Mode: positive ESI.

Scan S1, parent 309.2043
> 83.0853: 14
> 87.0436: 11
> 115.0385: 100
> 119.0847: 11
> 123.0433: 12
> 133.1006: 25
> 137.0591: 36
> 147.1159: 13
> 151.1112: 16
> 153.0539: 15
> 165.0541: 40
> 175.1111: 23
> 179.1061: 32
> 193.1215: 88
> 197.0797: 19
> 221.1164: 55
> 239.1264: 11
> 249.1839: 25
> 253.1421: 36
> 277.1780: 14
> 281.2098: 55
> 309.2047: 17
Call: Ion formula C18H29O4+; adduct and structure open. RT 590 s.
Peak assignments: 309.2047: C18H29O4+ (precursor); 281.2098: C17H29O3+ (CO lost); 277.1780: C17H25O3+ (CH4O lost); 253.1421: C14H21O4+ (C4H8 lost); 249.1839: C16H25O2+ (C2H4O2 lost); 239.1264: C13H19O4+ (C5H10 lost); 221.1164: C13H17O3+ (C5H12O lost); 197.0797: C10H13O4+ (C8H16 lost); 193.1215: C12H17O2+ (C6H12O2 lost); 179.1061: C11H15O2+ (C7H14O2 lost); 175.1111: C12H15O+ (C6H14O3 lost); 165.0541: C9H9O3+ (C9H20O lost); 153.0539: C8H9O3+ (C10H20O lost); 151.1112: C10H15O+ (C8H14O3 lost); 147.1159: C11H15+ (C7H14O4 lost); 137.0591: C8H9O2+ (C10H20O2 lost); 133.1006: C10H13+ (C8H16O4 lost); 123.0433: C7H7O2+ (C11H22O2 lost); 119.0847: C9H11+ (C9H18O4 lost); 115.0385: C5H7O3+ (C13H22O lost); 87.0436: C4H7O2+; 83.0853: C6H11+

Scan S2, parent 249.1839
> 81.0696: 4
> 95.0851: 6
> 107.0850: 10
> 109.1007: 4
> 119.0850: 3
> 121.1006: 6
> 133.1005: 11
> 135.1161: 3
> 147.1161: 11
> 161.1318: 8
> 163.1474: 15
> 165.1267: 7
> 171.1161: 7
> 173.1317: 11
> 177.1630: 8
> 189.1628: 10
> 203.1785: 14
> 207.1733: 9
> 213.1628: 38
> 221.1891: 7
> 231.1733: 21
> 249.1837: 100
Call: Ion formula C16H25O2+; adduct and structure open. May be an in-source fragment of S1. RT 593 s.
Peak assignments: 249.1837: C16H25O2+ (precursor); 231.1733: C16H23O+ (H2O lost); 221.1891: C15H25O+ (CO lost); 213.1628: C16H21+ (2 H2O lost); 207.1733: C14H23O+ (C2H2O lost); 203.1785: C15H23+ (CH2O2 lost); 189.1628: C14H21+ (C2H4O2 lost); 177.1630: C13H21+ (C3H4O2 lost); 173.1317: C13H17+ (C3H8O2 lost); 171.1161: C13H15+ (C3H10O2 lost); 165.1267: C11H17O+ (C5H8O lost); 163.1474: C12H19+ (C4H6O2 lost); 161.1318: C12H17+ (C4H8O2 lost); 147.1161: C11H15+ (C5H10O2 lost); 135.1161: C10H15+ (C6H10O2 lost); 133.1005: C10H13+ (C6H12O2 lost); 121.1006: C9H13+ (C7H12O2 lost); 119.0850: C9H11+ (C7H14O2 lost); 109.1007: C8H13+ (C8H12O2 lost); 107.0850: C8H11+ (C8H14O2 lost); 95.0851: C7H11+ (C9H14O2 lost); 81.0696: C6H9+ (C10H16O2 lost)

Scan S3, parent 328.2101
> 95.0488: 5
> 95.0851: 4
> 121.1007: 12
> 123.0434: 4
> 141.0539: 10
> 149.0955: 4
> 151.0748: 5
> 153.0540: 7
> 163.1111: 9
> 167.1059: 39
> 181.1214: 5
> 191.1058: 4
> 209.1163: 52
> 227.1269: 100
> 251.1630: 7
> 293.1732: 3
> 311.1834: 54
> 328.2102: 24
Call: Ion C17H30NO5+, likely [M+NH4]+ of C17H26O5; structure open. RT 596 s.
Peak assignments: 328.2102: C17H30NO5+ (precursor); 311.1834: C17H27O5+ (NH3 lost); 251.1630: C15H23O3+ (C2H7NO2 lost); 227.1269: C12H19O4+ (C5H11NO lost); 209.1163: C12H17O3+ (C5H13NO2 lost); 181.1214: C11H17O2+ (C6H13NO3 lost); 167.1059: C10H15O2+ (C7H15NO3 lost); 163.1111: C11H15O+ (C6H15NO4 lost); 153.0540: C8H9O3+ (C9H21NO2 lost); 151.0748: C9H11O2+ (C8H19NO3 lost); 149.0955: C10H13O+ (C7H17NO4 lost); 141.0539: C7H9O3+ (C10H21NO2 lost); 121.1007: C9H13+; 95.0488: C6H7O+

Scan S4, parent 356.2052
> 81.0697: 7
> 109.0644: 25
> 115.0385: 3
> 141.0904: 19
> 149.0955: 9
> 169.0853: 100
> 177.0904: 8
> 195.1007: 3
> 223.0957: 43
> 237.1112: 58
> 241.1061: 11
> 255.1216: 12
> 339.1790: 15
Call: Ion C18H30NO6+, likely [M+NH4]+ of C18H26O6; structure open. RT 598 s.
Peak assignments: 339.1790: C18H27O6+ (NH3 lost); 255.1216: C13H19O5+ (C5H11NO lost); 241.1061: C12H17O5+ (C6H13NO lost); 237.1112: C13H17O4+ (C5H13NO2 lost); 223.0957: C12H15O4+ (C6H15NO2 lost); 177.0904: C11H13O2+ (C7H17NO4 lost); 169.0853: C9H13O3+ (C9H17NO3 lost); 149.0955: C10H13O+; 141.0904: C8H13O2+; 109.0644: C7H9O+; 81.0697: C6H9+

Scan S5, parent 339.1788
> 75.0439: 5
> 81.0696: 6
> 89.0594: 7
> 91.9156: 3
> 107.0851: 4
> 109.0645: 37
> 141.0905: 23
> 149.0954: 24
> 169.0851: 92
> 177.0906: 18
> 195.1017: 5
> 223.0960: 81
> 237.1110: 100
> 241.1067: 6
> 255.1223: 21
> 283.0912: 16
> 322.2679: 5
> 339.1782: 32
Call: Tentative composition C18H27O6+. RT 599 s.
Peak assignments: 339.1782: C18H27O6+ (precursor); 255.1223: C13H19O5+ (C5H8O lost); 241.1067: C12H17O5+ (C6H10O lost); 237.1110: C13H17O4+ (C5H10O2 lost); 223.0960: C12H15O4+ (C6H12O2 lost); 195.1017: C11H15O3+ (C7H12O3 lost); 177.0906: C11H13O2+ (C7H14O4 lost); 169.0851: C9H13O3+ (C9H14O3 lost); 149.0954: C10H13O+ (C8H14O5 lost); 141.0905: C8H13O2+ (C10H14O4 lost); 109.0645: C7H9O+; 89.0594: C4H9O2+; 81.0696: C6H9+; 75.0439: C3H7O2+

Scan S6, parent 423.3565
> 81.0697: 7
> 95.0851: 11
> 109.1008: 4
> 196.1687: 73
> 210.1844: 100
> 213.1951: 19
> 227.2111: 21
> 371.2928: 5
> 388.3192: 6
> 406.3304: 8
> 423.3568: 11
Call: Ion formula C25H47N2O3+; adduct and structure open. RT 601 s.
Peak assignments: 423.3568: C25H47N2O3+ (precursor); 406.3304: C25H44NO3+ (NH3 lost); 388.3192: C25H42NO2+ (H2O + NH3 lost); 227.2111: C13H27N2O+ (C12H20O2 lost); 213.1951: C12H25N2O+; 210.1844: C13H24NO+; 196.1687: C12H22NO+; 95.0851: C7H11+; 81.0697: C6H9+

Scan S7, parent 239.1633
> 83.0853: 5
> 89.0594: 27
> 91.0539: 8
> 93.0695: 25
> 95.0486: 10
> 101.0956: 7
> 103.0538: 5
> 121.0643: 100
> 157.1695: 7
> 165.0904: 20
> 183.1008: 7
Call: Ion formula C14H23O3+; adduct and structure open. RT 602 s.
Peak assignments: 183.1008: C10H15O3+ (C4H8 lost); 165.0904: C10H13O2+ (C4H10O lost); 121.0643: C8H9O+ (C6H14O2 lost); 103.0538: C8H7+ (C6H16O3 lost); 101.0956: C6H13O+ (C8H10O2 lost); 95.0486: C6H7O+ (C8H16O2 lost); 93.0695: C7H9+ (C7H14O3 lost); 91.0539: C7H7+ (C7H16O3 lost); 83.0853: C6H11+ (C8H12O3 lost)

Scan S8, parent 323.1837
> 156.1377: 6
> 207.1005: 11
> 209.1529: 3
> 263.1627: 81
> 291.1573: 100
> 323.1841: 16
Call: Ion C18H27O5+, likely [M+H]+ of C18H26O5; structure open. RT 609 s.
Peak assignments: 323.1841: C18H27O5+ (precursor); 291.1573: C17H23O4+ (CH4O lost); 263.1627: C16H23O3+ (C2H4O2 lost); 207.1005: C12H15O3+ (C6H12O2 lost)

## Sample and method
Acquired on: Q Exactive
Study design: Non-targeted LC-MS/MS of dissolved organic matter extracted from Amazon rain-forest soil water. Samples appear to be taken at several sites, replicate plots and depths or times, alongside blanks and QC runs.
Run type: blank
Method: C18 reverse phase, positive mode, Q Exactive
Project: Soil DOM
